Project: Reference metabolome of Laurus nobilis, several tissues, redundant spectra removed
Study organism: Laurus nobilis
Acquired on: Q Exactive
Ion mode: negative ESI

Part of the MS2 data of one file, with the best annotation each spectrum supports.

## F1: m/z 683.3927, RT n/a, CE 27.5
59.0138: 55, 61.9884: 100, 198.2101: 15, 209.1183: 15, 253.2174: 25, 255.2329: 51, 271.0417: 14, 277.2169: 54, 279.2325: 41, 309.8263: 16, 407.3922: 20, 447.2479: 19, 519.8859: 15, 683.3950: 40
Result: Unassigned.

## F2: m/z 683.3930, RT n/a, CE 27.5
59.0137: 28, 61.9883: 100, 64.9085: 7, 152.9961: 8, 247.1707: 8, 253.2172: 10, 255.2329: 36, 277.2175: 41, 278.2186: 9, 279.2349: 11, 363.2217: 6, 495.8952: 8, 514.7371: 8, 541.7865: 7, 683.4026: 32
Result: No confident match or formula.

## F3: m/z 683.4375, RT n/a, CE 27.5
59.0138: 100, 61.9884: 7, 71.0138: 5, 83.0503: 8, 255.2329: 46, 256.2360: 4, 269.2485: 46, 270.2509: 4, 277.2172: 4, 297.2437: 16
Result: Best ion formula, uncertain: C37H63O11-.
Peak assignments: 59.0138 = C2H3O2-; 71.0138 = C3H3O2-; 83.0503 = C5H7O-; 255.2329 = C16H31O2-; 269.2485 = C17H33O2-; 277.2172 = C18H29O2-; 297.2437 = C18H33O3-
